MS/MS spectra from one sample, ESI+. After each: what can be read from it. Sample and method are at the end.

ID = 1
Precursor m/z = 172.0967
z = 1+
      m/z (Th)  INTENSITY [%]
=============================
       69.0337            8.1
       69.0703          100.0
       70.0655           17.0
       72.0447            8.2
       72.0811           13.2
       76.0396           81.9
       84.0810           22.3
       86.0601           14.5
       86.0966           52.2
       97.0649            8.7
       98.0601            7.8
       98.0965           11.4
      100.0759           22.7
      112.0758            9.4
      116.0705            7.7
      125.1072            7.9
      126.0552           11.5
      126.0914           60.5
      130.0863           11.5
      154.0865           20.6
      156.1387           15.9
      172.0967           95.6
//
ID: C8H14NO3+; most likely C8H13NO3 as [M+H]+. No structure assigned. Likely class: Carboxylic acids and derivatives. Confidence 0.84. Observed at 0.5 min.

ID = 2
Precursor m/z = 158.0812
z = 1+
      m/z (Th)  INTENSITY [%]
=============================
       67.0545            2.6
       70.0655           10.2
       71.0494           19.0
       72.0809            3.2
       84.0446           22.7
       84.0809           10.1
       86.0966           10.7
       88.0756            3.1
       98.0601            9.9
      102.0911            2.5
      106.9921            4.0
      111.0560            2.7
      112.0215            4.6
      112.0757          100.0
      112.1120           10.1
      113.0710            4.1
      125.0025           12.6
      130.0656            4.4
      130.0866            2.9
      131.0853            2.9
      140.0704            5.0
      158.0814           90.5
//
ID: Composition C7H12NO3+; not identified further. Likely class: Carboxylic acids and derivatives. Confidence 1.00. Observed at 0.6 min.
Candidates, with the chance of each: 2-(ethylamino)pentanedioic acid, CCNC(CCC(=O)O)C(=O)O as [M+H-H2O]+, p=10%; 1-ethyl-5-oxopyrrolidine-2-carboxylic acid, CCN1C(=O)CCC1C(=O)O as [M+H]+, p=6%; none of these, p=84%

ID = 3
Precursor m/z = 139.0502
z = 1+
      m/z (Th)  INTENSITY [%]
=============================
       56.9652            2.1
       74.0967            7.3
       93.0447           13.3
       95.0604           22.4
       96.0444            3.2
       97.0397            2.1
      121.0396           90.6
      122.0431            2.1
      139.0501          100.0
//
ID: C6H6N2O2, seen as [M+H]+. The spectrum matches Urocanic acid, O=C(O)C=Cc1c[nH]cn1 (MSI level 2). Isomers are not excluded. Class: Organoheterocyclic compounds / Azoles. Observed at 0.3 min.

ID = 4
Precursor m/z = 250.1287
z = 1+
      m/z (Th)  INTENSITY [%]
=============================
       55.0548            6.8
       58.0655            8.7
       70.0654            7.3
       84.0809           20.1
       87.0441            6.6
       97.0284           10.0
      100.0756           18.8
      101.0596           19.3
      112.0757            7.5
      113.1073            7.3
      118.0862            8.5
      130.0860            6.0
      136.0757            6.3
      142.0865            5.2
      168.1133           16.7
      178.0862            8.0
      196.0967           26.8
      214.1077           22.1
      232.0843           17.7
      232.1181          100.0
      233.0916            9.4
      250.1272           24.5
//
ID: C10H20NO6+; most likely C10H19NO6 as [M+H]+. No structure assigned. Confidence 0.94. Observed at 0.4 min.
Candidates for C10H19NO6 [M+H]+, with the chance of each: O=C(O)CCCCNCC1(O)OCC(O)C1O, p=22%; O=C(O)CCCCNCC(=O)C(O)C(O)CO (in silico), p=7%; none of these, p=71%

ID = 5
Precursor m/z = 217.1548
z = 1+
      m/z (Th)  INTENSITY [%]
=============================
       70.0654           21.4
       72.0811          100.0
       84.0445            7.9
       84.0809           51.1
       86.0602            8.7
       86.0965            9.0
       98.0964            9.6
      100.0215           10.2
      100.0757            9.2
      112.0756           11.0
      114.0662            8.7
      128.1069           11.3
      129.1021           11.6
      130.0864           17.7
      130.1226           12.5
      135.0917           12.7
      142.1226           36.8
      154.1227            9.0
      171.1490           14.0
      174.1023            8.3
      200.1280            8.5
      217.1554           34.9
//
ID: C10H21N2O3+; most likely C10H20N2O3 as [M+H]+. No structure assigned. Likely class: Carboxylic acids and derivatives. Confidence 0.91. Observed at 0.4 min.

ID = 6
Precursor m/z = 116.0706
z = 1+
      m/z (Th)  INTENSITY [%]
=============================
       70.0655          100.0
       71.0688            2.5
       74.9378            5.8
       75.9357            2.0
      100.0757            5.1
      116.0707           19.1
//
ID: C5H9NO2, seen as [M+H]+; assigned to Proline, O=C(O)C1CCCN1. Likely class: Carboxylic acids and derivatives. Confidence 0.94. Observed at 0.2 min.
Candidates for C5H9NO2 [M+H]+, with the chance of each: Proline, O=C(O)C1CCCN1, p=94%; none of these, p=6%

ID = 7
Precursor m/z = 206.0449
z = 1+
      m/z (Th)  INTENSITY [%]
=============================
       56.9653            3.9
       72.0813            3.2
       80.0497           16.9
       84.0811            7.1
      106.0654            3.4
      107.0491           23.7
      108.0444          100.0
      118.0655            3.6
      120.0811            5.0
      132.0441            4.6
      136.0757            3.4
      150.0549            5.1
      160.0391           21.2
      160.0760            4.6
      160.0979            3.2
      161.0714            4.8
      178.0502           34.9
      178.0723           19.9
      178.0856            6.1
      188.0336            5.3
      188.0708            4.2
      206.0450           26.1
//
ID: Ion formula probably C10H8NO4+. Confidence 0.88. Observed at 0.6 min.
Candidates for C10H7NO4 [M+H]+, with the chance of each: xanthurenic acid, O=C(O)c1cc(O)c2cccc(O)c2n1, p=41%; none of these, p=59%

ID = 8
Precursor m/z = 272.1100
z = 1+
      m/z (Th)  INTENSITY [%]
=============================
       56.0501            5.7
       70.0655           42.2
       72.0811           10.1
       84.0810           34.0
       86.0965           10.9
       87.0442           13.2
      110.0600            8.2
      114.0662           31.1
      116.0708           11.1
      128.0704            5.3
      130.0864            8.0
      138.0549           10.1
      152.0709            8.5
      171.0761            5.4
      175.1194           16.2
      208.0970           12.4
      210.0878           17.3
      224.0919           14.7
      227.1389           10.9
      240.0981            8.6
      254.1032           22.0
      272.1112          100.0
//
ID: Composition C10H19NNaO6+; not identified further. Another ion of the same compound would help confirm this. Confidence 0.97. Observed at 0.4 min.

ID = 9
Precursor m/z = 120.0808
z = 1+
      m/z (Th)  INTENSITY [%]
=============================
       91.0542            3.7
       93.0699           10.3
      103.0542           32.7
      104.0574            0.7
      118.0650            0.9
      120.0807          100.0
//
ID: Composition C8H10N+; not identified further. Confidence 1.00. Observed at 0.5 min.

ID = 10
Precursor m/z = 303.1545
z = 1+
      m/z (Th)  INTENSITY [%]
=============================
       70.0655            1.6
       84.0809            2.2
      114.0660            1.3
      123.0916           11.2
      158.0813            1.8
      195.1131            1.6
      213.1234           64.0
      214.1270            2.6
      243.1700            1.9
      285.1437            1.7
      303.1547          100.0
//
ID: C13H23N2O6+; most likely C13H22N2O6 as [M+H]+. No structure assigned. Confidence 0.73. Observed at 0.3 min.
Candidates for C13H22N2O6 [M+H]+, with the chance of each: Palythinol, COC1=C(NC(C)CO)CC(O)(CO)CC1=NCC(=O)O, p=16%; COC1=C(NCCO)CC(O)(CO)CC1=[N+](C)CC(=O)[O-], p=6%; none of these, p=78%

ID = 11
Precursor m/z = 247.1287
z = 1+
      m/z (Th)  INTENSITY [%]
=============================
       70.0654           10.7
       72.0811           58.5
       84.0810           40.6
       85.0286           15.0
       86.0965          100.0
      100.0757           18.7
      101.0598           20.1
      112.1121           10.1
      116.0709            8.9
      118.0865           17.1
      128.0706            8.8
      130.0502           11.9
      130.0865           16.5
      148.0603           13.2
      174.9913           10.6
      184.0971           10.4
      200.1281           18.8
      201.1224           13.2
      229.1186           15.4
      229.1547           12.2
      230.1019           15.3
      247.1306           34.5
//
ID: C10H19N2O5+; most likely C10H18N2O5 as [M+H]+. No structure assigned. Likely class: Carboxylic acids and derivatives. Confidence 0.94. Observed at 0.3 min.

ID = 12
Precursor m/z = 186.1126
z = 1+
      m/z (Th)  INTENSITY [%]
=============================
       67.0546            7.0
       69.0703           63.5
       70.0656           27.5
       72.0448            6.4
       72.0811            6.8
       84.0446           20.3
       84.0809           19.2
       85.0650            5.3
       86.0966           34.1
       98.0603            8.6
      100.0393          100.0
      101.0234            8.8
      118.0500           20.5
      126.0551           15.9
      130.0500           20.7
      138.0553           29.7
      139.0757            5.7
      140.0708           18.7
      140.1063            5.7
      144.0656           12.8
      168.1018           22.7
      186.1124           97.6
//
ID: Composition C9H16NO3+; not identified further. Confidence 1.00. Observed at 0.6 min.

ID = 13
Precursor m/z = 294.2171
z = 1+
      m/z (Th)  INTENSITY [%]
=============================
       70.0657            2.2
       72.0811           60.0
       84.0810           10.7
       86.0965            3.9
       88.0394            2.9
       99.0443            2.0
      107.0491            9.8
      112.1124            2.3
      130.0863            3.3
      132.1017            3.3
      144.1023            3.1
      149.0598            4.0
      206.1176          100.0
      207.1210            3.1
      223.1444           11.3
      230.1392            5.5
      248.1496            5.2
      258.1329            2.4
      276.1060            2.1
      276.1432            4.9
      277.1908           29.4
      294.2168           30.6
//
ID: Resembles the [M+H]+ spectrum of a known compound (NCCCCNCCCNC(=O)C=Cc1ccccc1, m/z 276.2070); the precursor differs by +H2O. 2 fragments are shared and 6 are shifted. That gives C16H28N3O2+. The scaffold is a hypothesis. Observed at 0.4 min.

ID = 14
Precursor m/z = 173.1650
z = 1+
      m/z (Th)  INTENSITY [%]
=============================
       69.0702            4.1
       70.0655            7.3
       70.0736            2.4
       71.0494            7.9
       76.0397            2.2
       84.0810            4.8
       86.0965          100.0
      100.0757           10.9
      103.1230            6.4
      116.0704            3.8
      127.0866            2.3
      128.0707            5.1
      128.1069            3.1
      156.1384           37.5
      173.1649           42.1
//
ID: C9H21N2O+; most likely C9H20N2O as [M+H]+. No structure assigned. Likely class: Carboximidic acids and derivatives. Confidence 0.97. Observed at 0.5 min.
Candidates for C9H20N2O [M+H]+, with the chance of each: N-(5-aminopentyl)butanamide, CCCC(=O)NCCCCCN (in silico), p=11%; N-(5-aminopentyl)-2-methylpropanamide, CC(C)C(=O)NCCCCCN, p=5%; none of these, p=84%

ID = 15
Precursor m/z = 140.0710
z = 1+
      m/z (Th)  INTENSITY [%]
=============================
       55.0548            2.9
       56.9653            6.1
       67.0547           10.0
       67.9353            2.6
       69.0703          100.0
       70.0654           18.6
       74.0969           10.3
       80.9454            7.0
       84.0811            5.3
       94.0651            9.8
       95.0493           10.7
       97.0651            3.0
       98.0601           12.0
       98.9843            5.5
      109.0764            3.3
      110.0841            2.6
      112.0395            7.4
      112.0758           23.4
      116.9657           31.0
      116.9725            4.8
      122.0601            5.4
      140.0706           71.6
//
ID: Composition C7H10NO2+; not identified further. Confidence 0.99. Observed at 0.6 min.

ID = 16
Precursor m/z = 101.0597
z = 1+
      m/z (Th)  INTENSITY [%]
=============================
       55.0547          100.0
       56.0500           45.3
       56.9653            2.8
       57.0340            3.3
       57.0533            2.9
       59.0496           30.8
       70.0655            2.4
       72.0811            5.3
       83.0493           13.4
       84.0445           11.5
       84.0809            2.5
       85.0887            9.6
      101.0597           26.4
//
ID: C5H9O2+; most likely C5H8O2 as [M+H]+. No structure assigned. Confidence 0.98. Observed at 0.3 min.
Candidates for C5H8O2 [M+H]+, with the chance of each: 5-valerolactone, O=C1CCCCO1, p=24%; 4-pentenoic acid, C=CCCC(=O)O, p=5%; Gamma-Valerolactone, CC1CCC(=O)O1, p=5%; Glutaraldehyde, O=CCCCC=O, p=3%; none of these, p=63%

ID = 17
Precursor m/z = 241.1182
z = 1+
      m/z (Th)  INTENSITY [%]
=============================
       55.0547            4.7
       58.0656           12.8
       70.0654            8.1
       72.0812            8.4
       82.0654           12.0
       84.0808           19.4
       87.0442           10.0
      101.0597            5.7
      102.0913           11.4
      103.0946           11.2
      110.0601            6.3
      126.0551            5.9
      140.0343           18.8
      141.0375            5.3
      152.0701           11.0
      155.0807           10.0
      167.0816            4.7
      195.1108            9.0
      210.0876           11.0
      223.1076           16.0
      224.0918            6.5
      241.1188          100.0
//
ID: Composition C11H17N2O4+; not identified further. Confidence 0.96. Observed at 0.4 min.

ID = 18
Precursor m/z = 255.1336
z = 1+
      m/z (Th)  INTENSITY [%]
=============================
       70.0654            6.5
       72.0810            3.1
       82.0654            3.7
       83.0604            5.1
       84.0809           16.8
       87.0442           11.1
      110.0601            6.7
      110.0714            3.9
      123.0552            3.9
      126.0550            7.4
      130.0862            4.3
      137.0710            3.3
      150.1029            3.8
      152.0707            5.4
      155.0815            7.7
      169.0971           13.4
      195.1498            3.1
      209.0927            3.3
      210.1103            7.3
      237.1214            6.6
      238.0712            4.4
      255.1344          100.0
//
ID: Ion formula probably C12H19N2O4+. Likely class: Carboxylic acids and derivatives. Confidence 0.78. Observed at 0.5 min.

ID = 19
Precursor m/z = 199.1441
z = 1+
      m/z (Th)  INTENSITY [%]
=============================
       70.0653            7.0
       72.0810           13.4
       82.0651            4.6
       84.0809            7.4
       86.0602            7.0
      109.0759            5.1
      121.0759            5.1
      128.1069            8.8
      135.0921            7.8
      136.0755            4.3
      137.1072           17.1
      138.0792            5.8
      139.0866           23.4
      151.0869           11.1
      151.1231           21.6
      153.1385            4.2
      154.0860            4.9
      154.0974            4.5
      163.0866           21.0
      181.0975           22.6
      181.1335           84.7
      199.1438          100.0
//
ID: Composition C10H19N2O2+; not identified further. Confidence 0.98. Observed at 0.5 min.

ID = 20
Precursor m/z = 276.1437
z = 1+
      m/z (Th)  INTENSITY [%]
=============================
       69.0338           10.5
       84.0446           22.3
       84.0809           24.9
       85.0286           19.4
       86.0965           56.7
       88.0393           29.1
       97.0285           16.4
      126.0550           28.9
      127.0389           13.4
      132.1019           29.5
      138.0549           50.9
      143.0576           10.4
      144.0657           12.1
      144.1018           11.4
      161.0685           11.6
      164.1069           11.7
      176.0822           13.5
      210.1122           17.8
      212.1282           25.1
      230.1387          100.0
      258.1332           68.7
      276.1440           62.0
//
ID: Composition C12H22NO6+; not identified further. Likely class: Carboxylic acids and derivatives. Confidence 1.00. Observed at 0.4 min.
Candidates for C12H23NO7 [M+H-H2O]+, with the chance of each: CC(C)CC(NC(C=O)C(O)C(O)C(O)CO)C(=O)O, p=25%; CC(C)CC(NCC(=O)C(O)C(O)C(O)CO)C(=O)O, p=6%; none of these, p=69%

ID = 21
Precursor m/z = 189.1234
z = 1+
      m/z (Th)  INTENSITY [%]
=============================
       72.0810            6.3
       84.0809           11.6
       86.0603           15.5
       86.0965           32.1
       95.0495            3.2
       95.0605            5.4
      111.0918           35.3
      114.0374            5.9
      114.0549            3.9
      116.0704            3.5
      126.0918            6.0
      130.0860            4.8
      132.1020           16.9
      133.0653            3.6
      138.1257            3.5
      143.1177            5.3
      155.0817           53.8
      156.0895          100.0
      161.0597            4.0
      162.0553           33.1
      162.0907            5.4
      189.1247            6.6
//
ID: C8H17N2O3+; most likely C8H16N2O3 as [M+H]+. No structure assigned. Likely class: Carboxylic acids and derivatives. Confidence 0.97. Observed at 0.6 min.
Candidates for C8H16N2O3 [M+H]+, with the chance of each: Gly-Leu, CC(C)CC(NC(=O)CN)C(=O)O, p=30%; Gly-Ile, CCC(C)C(NC(=O)CN)C(=O)O, p=5%; none of these, p=65%

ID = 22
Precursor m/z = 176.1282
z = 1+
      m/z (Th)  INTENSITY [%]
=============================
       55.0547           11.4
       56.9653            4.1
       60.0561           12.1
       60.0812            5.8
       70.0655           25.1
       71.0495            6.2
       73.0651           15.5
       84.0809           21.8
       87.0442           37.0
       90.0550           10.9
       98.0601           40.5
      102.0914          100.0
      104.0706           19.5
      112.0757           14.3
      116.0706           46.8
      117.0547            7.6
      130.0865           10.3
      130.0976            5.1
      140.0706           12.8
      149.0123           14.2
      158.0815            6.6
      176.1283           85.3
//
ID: C8H18NO3+; most likely C8H17NO3 as [M+H]+. No structure assigned. Confidence 0.97. Observed at 0.3 min.
Candidates for C8H17NO3 [M+H]+, with the chance of each: 3-(4-hydroxybutylamino)-2-methylpropanoic acid, CC(CNCCCCO)C(=O)O, p=7%; 4-(4-hydroxybutylamino)butanoic acid, O=C(O)CCCNCCCCO, p=5%; none of these, p=88%

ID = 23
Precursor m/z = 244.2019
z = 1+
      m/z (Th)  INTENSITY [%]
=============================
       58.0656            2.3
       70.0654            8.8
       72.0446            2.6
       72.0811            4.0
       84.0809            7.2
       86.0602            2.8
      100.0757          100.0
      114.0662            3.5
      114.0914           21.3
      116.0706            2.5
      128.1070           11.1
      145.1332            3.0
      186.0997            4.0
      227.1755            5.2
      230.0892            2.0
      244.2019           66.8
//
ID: C12H26N3O2+; most likely C12H25N3O2 as [M+H]+. No structure assigned. Likely class: Carboxylic acids and derivatives. Confidence 0.97. Observed at 0.4 min.
Candidates for C12H25N3O2 [M+H]+, with the chance of each: CCC(=O)NCCCCNCCCNC(C)=O (in silico), p=17%; CCC(=O)NCCCNCCCCNC(C)=O (in silico), p=4%; none of these, p=79%

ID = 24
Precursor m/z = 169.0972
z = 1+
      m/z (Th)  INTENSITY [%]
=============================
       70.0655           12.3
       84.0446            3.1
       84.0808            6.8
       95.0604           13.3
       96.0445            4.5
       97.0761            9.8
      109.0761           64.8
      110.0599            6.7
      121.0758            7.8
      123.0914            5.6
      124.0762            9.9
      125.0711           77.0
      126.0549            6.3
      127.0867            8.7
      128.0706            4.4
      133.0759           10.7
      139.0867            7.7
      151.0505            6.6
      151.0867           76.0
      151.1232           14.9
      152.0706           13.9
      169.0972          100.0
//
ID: Composition C8H13N2O2+; not identified further. Confidence 0.99. Observed at 0.5 min.

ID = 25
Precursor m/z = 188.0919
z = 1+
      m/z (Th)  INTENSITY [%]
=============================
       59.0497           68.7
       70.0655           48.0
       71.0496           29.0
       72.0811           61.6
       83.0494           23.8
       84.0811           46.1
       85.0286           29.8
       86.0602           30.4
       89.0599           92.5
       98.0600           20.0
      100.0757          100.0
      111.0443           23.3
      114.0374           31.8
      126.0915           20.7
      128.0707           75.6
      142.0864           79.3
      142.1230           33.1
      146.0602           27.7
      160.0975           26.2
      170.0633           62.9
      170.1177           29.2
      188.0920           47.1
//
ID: C8H14NO4+; most likely C8H13NO4 as [M+H]+. No structure assigned. Confidence 0.76. Observed at 0.5 min.

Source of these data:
Species: Mus musculus
Acquired on: Q Exactive
Time: day -1
Treatment: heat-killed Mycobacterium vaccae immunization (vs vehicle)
Latitude and longitude as deposited: 40.10 N, 107.25 W
Strain: C57BL/6N
Method: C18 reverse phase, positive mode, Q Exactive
Material: feces
Setting: chronic disruption of rhythms
Social defeat: SD
Study: ONR Primary - Stool
MassIVE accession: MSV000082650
